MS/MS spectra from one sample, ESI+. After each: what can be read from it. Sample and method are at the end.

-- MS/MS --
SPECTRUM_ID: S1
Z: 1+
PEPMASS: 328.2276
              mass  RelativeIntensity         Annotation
           79.0542                143            C6H7+
           91.0541                167            C7H7+
           93.0698                238            C7H9+
          103.0542                344            C8H7+
          107.0492                138           C7H7O+
          107.0854                261           C8H11+
          120.0808                129          C8H10N+
          121.1011                265           C9H13+
          131.0492                217           C9H7O+
          132.0807                126          C9H10N+
          136.1121                668          C9H14N+
          150.1277                684         C10H16N+
          163.1481                387          C12H19+
          164.1435                198         C11H18N+
          178.1591                515         C12H20N+
          179.1668                414
          180.1748                192         C12H22N+
          328.2268                999        precursor
-> Likely formula C21H29NO2 ([M+H]+, ion C21H30NO2+). Class: Carboxylic acids and derivatives. Confidence 0.87. tR 425 s.

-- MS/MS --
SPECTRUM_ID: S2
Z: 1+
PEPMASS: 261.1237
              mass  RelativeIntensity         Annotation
           68.0494                224           C4H6N+
           70.0650                 57           C4H8N+
           86.0600                356          C4H8NO+
          114.0550                150         C5H8NO2+
          120.0808                999          C8H10N+
          170.0690                 44
          261.1245                 43        precursor
-> Formula C14H16N2O3, ion [M+H]+. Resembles cyclo(Phe-4-Hyp) (O=C1NC(Cc2ccccc2)C(=O)N2CC(O)CC12) but not peak for peak; possibly an isomer. Belongs to Carboxylic acids and derivatives. tR 414 s.

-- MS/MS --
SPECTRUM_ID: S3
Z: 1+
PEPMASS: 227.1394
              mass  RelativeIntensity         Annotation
           68.0494                445           C4H6N+
           70.0651                 97
           72.0444                 55
           86.0601                709          C4H8NO+
           86.0963                999          C5H12N+
          114.0551                196         C5H8NO2+
          114.0914                 62         C6H12NO+
          124.1122                 38
          136.1123                 56          C9H14N+
          153.1388                 84         C9H17N2+
          181.1340                 52       C10H17N2O+
          227.1396                139        precursor
-> Neutral formula C11H18N2O3 ([M+H]+); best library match cyclo(L-Leu-L-4-Hyp), SMILES CC(C)CC1NC(=O)C2CC(O)CN2C1=O. Stereochemistry is not determined. Class: Organic acids and derivatives > Carboxylic acids and derivatives. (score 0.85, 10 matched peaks). tR 407 s.

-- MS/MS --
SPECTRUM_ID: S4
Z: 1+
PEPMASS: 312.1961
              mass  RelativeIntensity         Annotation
           67.0541                 79            C5H7+
           69.0697                 73            C5H9+
           79.0542                204            C6H7+
           81.0697                110            C6H9+
           83.0853                188           C6H11+
           93.0697                 91            C7H9+
          103.0542                496            C8H7+
          105.0702                 66            C8H9+
          107.0491                355           C7H7O+
          107.0850                 64           C8H11+
          111.0803                192          C7H11O+
          112.0836                155
          122.1048                 80
          131.0492                194           C9H7O+
          164.1436                999         C11H18N+
          178.1596                 78         C12H20N+
          198.1282                394         C14H16N+
          312.1971                959        precursor
-> The ion is C20H26NO2+. Confidence 0.95. tR 401 s.

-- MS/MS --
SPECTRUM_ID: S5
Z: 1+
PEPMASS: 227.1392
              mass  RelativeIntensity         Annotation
           68.0496                457           C4H6N+
           70.0653                 96           C4H8N+
           72.0445                 60          C3H6NO+
           86.0602                719          C4H8NO+
           86.0965                999          C5H12N+
          114.0551                199         C5H8NO2+
          114.0915                 65         C6H12NO+
          124.1122                 35          C8H14N+
          136.1122                 55          C9H14N+
          153.1386                 77         C9H17N2+
          181.1337                 51       C10H17N2O+
          197.1154                157
          227.1391                131        precursor
-> Tentative: cyclo(L-Leu-L-4-Hyp) (C11H18N2O3, [M+H]+), CC(C)CC1NC(=O)C2CC(O)CN2C1=O, or a close isomer. (Carboxylic acids and derivatives). tR 399 s.

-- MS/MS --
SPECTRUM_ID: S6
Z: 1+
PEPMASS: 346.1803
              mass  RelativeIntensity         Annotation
           69.0700                 67            C5H9+
           70.0649                103           C4H8N+
           72.0806                181          C4H10N+
           79.0541                181            C6H7+
           84.0807                109          C5H10N+
           86.0962                356          C5H12N+
           91.0545                 77            C7H7+
           93.0696                 70            C7H9+
          103.0541                545            C8H7+
          105.0698                 66            C8H9+
          107.0491                401           C7H7O+
          120.0806                254          C8H10N+
          121.0650                135           C8H9O+
          131.0493                226           C9H7O+
          137.0232                159
          144.0806                107         C10H10N+
          198.1281                999         C14H16N+
          346.1813                879        precursor
-> The ion is C23H24NO2+. Confidence 0.99. tR 422 s.

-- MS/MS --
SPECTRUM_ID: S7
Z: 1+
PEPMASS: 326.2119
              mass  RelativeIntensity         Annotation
           59.0491                 45           C3H7O+
           72.0806                 34
           79.0541                 90            C6H7+
          103.0540                447            C8H7+
          107.0490                224           C7H7O+
          131.0490                219           C9H7O+
          178.1590                522         C12H20N+
          197.1187                 53
          226.1590                999         C16H20N+
          326.2109                714        precursor
-> The ion is C21H28NO2+. Confidence 0.98. tR 409 s.

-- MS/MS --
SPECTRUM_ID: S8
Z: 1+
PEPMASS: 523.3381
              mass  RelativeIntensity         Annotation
           70.0647                 88
           72.0803                 63
           87.0549                154         C3H7N2O+
          133.0603                822        C4H9N2O3+
          148.0034                347
          172.0598                 71        C7H10NO4+
          209.1322                141          C16H17+
          213.1635                 70          C16H21+
          227.1423                110         C16H19O+
          229.1579                 67         C16H21O+
          255.1743                 72         C18H23O+
          295.2056                 93
          319.2417                340
          337.2523                999
          355.2630                 65        C24H35O2+
          452.2797                156       C28H38NO4+
          469.3056                312      C28H41N2O4+
          487.2657                 78
-> C28H46N2O7, seen as [M+H]+. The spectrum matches Asn-CA, CC(CCC(=O)NC(CC(N)=O)C(=O)O)C1CCC2C3C(O)CC4CC(O)CCC4(C)C3CC(O)C12C (MSI level 2). Stereochemistry is not determined. tR 414 s.

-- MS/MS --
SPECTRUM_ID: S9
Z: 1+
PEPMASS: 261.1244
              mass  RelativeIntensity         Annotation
           68.0494                212           C4H6N+
           70.0651                 58           C4H8N+
           86.0600                346          C4H8NO+
          114.0550                148         C5H8NO2+
          120.0808                999          C8H10N+
          170.0690                 41
          261.1244                 42        precursor
-> Tentative: cyclo(Phe-4-Hyp) (C14H16N2O3, [M+H]+), O=C1NC(Cc2ccccc2)C(=O)N2CC(O)CC12, or a close isomer. Compound class: Carboxylic acids and derivatives. tR 403 s.

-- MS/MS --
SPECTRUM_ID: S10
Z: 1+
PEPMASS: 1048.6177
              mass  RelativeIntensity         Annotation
          126.0216                 42        C2H8NO3S+
          227.1428                 33
          319.2418                 87
          337.2522                261
          462.2667                999
          480.2770                309
          498.2876                218
          516.2983                 76
-> The ion is C52H94N3O14S2+. This ion alone may not settle the call. Confidence 0.96. tR 397 s.

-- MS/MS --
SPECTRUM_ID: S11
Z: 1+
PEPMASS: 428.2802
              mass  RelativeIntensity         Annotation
           76.0390                325         C2H6NO2+
          157.1009                104          C12H13+
          158.0808                394        C7H12NO3+
          183.1167                116          C14H15+
          197.1322                144          C15H17+
          199.1478                247          C15H19+
          209.1322                295          C16H17+
          211.1478                123          C16H19+
          223.1483                115          C17H19+
          225.1641                132          C17H21+
          227.1430                450         C16H19O+
          235.1481                202          C18H19+
          253.1586                182         C18H21O+
          317.2265                458          C24H29+
          335.2369                999         C24H31O+
          353.2472                236        C24H33O2+
          410.2690                171       C26H36NO3+
          428.2794                238        precursor
-> The ion is C26H38NO4+. Class: Steroids and steroid derivatives. Confidence 1.00. tR 405 s.

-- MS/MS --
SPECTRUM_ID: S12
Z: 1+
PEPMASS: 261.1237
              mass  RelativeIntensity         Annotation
           68.0494                211           C4H6N+
           70.0650                 58           C4H8N+
           86.0599                345          C4H8NO+
          114.0550                151         C5H8NO2+
          120.0808                999          C8H10N+
          170.0690                 44
          261.1245                 39        precursor
-> Level 3: C14H16N2O3 | [M+H]+ | cyclo(Phe-4-Hyp) or isomer | O=C1NC(Cc2ccccc2)C(=O)N2CC(O)CC12. Belongs to Organic acids and derivatives / Carboxylic acids and derivatives. tR 431 s.

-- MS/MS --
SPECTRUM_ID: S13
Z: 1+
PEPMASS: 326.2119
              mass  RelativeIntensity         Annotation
          178.1593                 36
          196.1124                129         C14H14N+
          226.1595                990         C16H20N+
          326.2118                999        precursor
-> The ion is C21H28NO2+. Confidence 0.98. tR 432 s.

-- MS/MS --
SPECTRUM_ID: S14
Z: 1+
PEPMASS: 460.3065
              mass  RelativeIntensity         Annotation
          106.0495                999         C3H8NO3+
          120.0440                132          C7H6NO+
          159.1165                116          C12H15+
          188.0916                265        C8H14NO4+
          199.1479                175          C15H19+
          209.1324                347          C16H17+
          211.1482                 99          C16H19+
          213.1637                220          C16H21+
          225.1641                 92          C17H21+
          227.1430                263         C16H19O+
          227.1795                138          C17H23+
          232.0943                137
          319.2421                444          C24H31+
          329.1471                330
          337.2526                749         C24H33O+
          347.1578                119
          410.2233                332
          442.2961                332       C27H40NO4+
-> The ion is C27H42NO5+. Class: Steroids and steroid derivatives. Confidence 1.00. tR 429 s.

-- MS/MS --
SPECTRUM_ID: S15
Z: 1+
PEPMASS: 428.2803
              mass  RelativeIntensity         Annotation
           76.0393                564         C2H6NO2+
          158.0812                999        C7H12NO3+
          187.1118                133         C13H15O+
          197.1326                235          C15H17+
          199.1483                 91          C15H19+
          209.1328                119          C16H17+
          211.1485                117          C16H19+
          223.1485                104          C17H19+
          225.1641                 91          C17H21+
          227.1434                234         C16H19O+
          235.1486                 94          C18H19+
          241.1590                123         C17H21O+
          253.1590                111         C18H21O+
          317.2268                235          C24H29+
          335.2371                940         C24H31O+
          353.2477                236        C24H33O2+
          410.2695                280       C26H36NO3+
          428.2799                423        precursor
-> The ion is C26H38NO4+. Class: Steroids and steroid derivatives. Confidence 1.00. tR 431 s.

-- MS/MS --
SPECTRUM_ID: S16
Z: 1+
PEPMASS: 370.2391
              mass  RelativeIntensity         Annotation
          119.0492                116           C8H7O+
          123.0441                200          C7H7O2+
          147.0442                118          C9H7O2+
          165.0549                 70          C9H9O3+
          206.1906                999         C14H24N+
          370.2385                316        precursor
-> The ion is C23H32NO3+. Confidence 0.99. tR 405 s.

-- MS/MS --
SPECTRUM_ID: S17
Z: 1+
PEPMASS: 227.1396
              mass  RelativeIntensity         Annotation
           68.0494                460           C4H6N+
           70.0651                104           C4H8N+
           72.0444                 56          C3H6NO+
           86.0601                709          C4H8NO+
           86.0963                999          C5H12N+
          114.0550                193         C5H8NO2+
          114.0913                 61         C6H12NO+
          124.1121                 38          C8H14N+
          136.1122                 52          C9H14N+
          153.1387                 74         C9H17N2+
          181.1339                 52       C10H17N2O+
          227.1394                132        precursor
-> Tentative: cyclo(L-Leu-L-4-Hyp) (C11H18N2O3, [M+H]+), CC(C)CC1NC(=O)C2CC(O)CN2C1=O, or a close isomer. (Organic acids and derivatives > Carboxylic acids and derivatives). tR 378 s.

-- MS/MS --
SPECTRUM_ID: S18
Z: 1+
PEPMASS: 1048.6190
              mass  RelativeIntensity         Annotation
          126.0220                 86        C2H8NO3S+
          227.1433                 65         C16H19O+
          319.2423                133
          320.2457                 72
          337.2527                407
          338.2563                209     C19H34N2O3+•
          339.2595                 80
          462.2671                999
          463.2704                799
          464.2685                711
          480.2774                292
          481.2806                222
          482.2789                228
          498.2877                189
          499.2911                179
          500.2125                 75
          500.2902                153
         1033.5808                 71
-> The ion is C52H94N3O14S2+. This ion alone may not settle the call. Confidence 0.93. tR 394 s.

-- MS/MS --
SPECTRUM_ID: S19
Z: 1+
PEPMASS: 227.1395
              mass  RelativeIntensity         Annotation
           68.0495                465           C4H6N+
           70.0651                103           C4H8N+
           72.0444                 55          C3H6NO+
           86.0601                713          C4H8NO+
           86.0964                999          C5H12N+
          114.0550                190         C5H8NO2+
          114.0914                 65         C6H12NO+
          124.1121                 37          C8H14N+
          136.1122                 54          C9H14N+
          153.1387                 78         C9H17N2+
          181.1338                 53       C10H17N2O+
          197.1156                 36
          227.1392                128        precursor
-> C11H18N2O3, [M+H]+: cyclo(L-Leu-L-4-Hyp) or an isomer (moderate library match). CC(C)CC1NC(=O)C2CC(O)CN2C1=O. Compound class: Organic acids and derivatives > Carboxylic acids and derivatives. tR 411 s.

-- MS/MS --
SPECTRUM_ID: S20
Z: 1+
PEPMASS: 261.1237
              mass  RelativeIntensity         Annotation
           68.0493                210           C4H6N+
           70.0650                 51           C4H8N+
           86.0599                329          C4H8NO+
          114.0549                147         C5H8NO2+
          120.0807                999          C8H10N+
          170.0689                 45
          187.1234                 30        C12H15N2+
          261.1243                 43        precursor
-> Formula C14H16N2O3, ion [M+H]+. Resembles cyclo(Phe-4-Hyp) (O=C1NC(Cc2ccccc2)C(=O)N2CC(O)CC12) but not peak for peak; possibly an isomer. Belongs to Carboxylic acids and derivatives. tR 396 s.

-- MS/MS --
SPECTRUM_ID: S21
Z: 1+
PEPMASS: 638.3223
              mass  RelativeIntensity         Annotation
           86.0963                118          C5H12N+
          120.0806                999          C8H10N+
          229.0644                 57
          245.1861                 39
          247.0749                 40
          348.1378                 65
          366.1480                 61     C17H24N3O4S+
          376.1328                199     C18H22N3O4S+
          394.1436                120     C18H24N3O5S+
-> Likely formula C30H47N5O8S ([M+H]+, ion C30H48N5O8S+). Class: Polypeptides. Confidence 0.97. tR 422 s.

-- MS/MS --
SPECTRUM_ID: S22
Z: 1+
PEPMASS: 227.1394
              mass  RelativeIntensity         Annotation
           68.0495                453           C4H6N+
           70.0652                 98           C4H8N+
           72.0444                 56          C3H6NO+
           86.0601                705          C4H8NO+
           86.0964                999          C5H12N+
          114.0550                209         C5H8NO2+
          114.0914                 67         C6H12NO+
          124.1121                 36          C8H14N+
          136.1122                 50          C9H14N+
          153.1387                 77         C9H17N2+
          181.1338                 53       C10H17N2O+
          227.1393                148        precursor
-> Tentative: cyclo(L-Leu-L-4-Hyp) (C11H18N2O3, [M+H]+), CC(C)CC1NC(=O)C2CC(O)CN2C1=O, or a close isomer. Belongs to Organic acids and derivatives / Carboxylic acids and derivatives. tR 421 s.

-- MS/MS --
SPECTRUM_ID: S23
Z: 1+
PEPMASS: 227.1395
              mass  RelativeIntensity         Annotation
           68.0495                458           C4H6N+
           70.0652                100           C4H8N+
           72.0444                 57          C3H6NO+
           80.0495                 30           C5H6N+
           86.0601                709          C4H8NO+
           86.0964                999          C5H12N+
          114.0551                194         C5H8NO2+
          114.0915                 60         C6H12NO+
          124.1122                 36          C8H14N+
          136.1123                 53          C9H14N+
          153.1388                 80         C9H17N2+
          181.1340                 54       C10H17N2O+
          227.1395                136        precursor
-> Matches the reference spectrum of cyclo(L-Leu-L-4-Hyp). Formula C11H18N2O3, ion [M+H]+, structure CC(C)CC1NC(=O)C2CC(O)CN2C1=O. No standard was run, so an isomer is possible. Compound class: Carboxylic acids and derivatives. tR 381 s.

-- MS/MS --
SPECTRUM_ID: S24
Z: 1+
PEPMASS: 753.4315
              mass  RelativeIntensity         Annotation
           84.0799                184          C5H10N+
           86.0956                 75          C5H12N+
          125.0700                 92
          159.0907                 77
          199.1067                119      C7H13N5O2+•
          256.1436                202
          263.1383                178      C14H19N2O3+
          284.1389                230      C16H18N3O2+
          329.2177                122      C15H29N4O4+
          337.2587                 83
          355.2697                 80      C18H35N4O3+
          360.1910                272      C19H26N3O4+
          399.1664                999
          437.1678                 78
          470.2966                110      C22H40N5O6+
          482.2400                240      C25H32N5O5+
          512.2505                151      C26H34N5O6+
          753.4292                512        precursor
-> Likely formula C38H56N8O8 ([M+H]+, ion C38H57N8O8+). Confidence 0.95. tR 378 s.

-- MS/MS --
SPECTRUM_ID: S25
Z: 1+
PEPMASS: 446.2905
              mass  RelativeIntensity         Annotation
           76.0393                138         C2H6NO2+
          157.1013                 69          C12H13+
          158.0813                 78        C7H12NO3+
          183.1170                 80          C14H15+
          199.1482                183          C15H19+
          209.1327                271          C16H17+
          211.1483                 65          C16H19+
          223.1485                 71          C17H19+
          225.1642                 73          C17H21+
          227.1432                397         C16H19O+
          235.1485                246          C18H19+
          253.1588                227         C18H21O+
          317.2265                465          C24H29+
          335.2367                999         C24H31O+
          353.2472                237        C24H33O2+
          410.2694                134       C26H36NO3+
          428.2792                125       C26H38NO4+
          446.2901                 79        precursor
-> The ion is C26H40NO5+. Class: Steroids and steroid derivatives. Confidence 0.99. tR 405 s.

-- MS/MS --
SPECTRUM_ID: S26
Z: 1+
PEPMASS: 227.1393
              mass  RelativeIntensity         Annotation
           68.0496                466           C4H6N+
           70.0652                102           C4H8N+
           72.0445                 55          C3H6NO+
           86.0602                730          C4H8NO+
           86.0965                999          C5H12N+
          114.0551                195         C5H8NO2+
          114.0915                 62         C6H12NO+
          124.1123                 37          C8H14N+
          136.1123                 55          C9H14N+
          153.1389                 78         C9H17N2+
          181.1340                 47       C10H17N2O+
          227.1397                133        precursor
-> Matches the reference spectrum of cyclo(L-Leu-L-4-Hyp). Formula C11H18N2O3, ion [M+H]+, structure C1(=O)NC(CC(C)C)C(=O)N2CC(O)CC12. Regioisomers cannot be ruled out by MS2. Belongs to Organic acids and derivatives / Carboxylic acids and derivatives. tR 417 s.

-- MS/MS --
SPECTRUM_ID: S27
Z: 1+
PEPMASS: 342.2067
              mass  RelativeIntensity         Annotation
           69.0698                 61            C5H9+
           70.0650                 54           C4H8N+
           72.0808                 44          C4H10N+
           73.0284                 32          C3H5O2+
           84.0809                 39          C5H10N+
           86.0963                 34          C5H12N+
           91.0542                114            C7H7+
          136.0757                 39         C8H10NO+
          155.0854                 43          C12H11+
          157.0978                 46
          169.1015                 35          C13H13+
          196.2061                 32
          198.1286                 36         C14H16N+
          211.1490                 62          C16H19+
          216.1605                 76       C11H22NO3+
          227.1677                 46
          228.1391                753        C15H18NO+
          342.2080                999        precursor
-> The ion is C21H28NO3+. Confidence 0.94. tR 411 s.

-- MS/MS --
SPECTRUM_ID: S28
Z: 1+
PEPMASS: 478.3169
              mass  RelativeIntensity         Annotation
          106.0495                999         C3H8NO3+
          126.0216                170
          159.1164                139          C12H15+
          188.0916                265        C8H14NO4+
          199.1478                194          C15H19+
          208.0636                163
          209.1323                331          C16H17+
          211.1482                138          C16H19+
          213.1637                289          C16H21+
          227.1431                327         C16H19O+
          243.1378                248        C16H19O2+
          307.2423                275
          319.2420                457          C24H31+
          335.2366                402         C24H31O+
          337.2524                851         C24H33O+
          353.2472                427        C24H33O2+
          442.2951                568       C27H40NO4+
          460.3068                139       C27H42NO5+
-> The ion is C27H44NO6+. Class: Steroids and steroid derivatives. Confidence 1.00. tR 430 s.

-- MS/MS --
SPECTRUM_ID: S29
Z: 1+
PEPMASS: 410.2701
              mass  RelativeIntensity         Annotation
           76.0392                202         C2H6NO2+
          157.1009                110          C12H13+
          158.0811                141        C7H12NO3+
          166.1228                164        C10H16NO+
          183.1168                124          C14H15+
          197.1327                100          C15H17+
          199.1483                251          C15H19+
          209.1328                422          C16H17+
          223.1484                120          C17H19+
          225.1641                141          C17H21+
          227.1434                469         C16H19O+
          235.1485                527          C18H19+
          249.1641                119          C19H21+
          253.1589                397         C18H21O+
          261.1638                120          C20H21+
          317.2268                594          C24H29+
          335.2370                999         C24H31O+
          410.2687                113        precursor
-> Ion formula probably C26H36NO3+. Confidence 0.77. tR 405 s.

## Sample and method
Source: Burkholderia
Acquired on: Orbitrap ID-X
Run details: method: Orbitrap ID-X LC-MS/MS; medium: 2S4G; extract: butanol
Data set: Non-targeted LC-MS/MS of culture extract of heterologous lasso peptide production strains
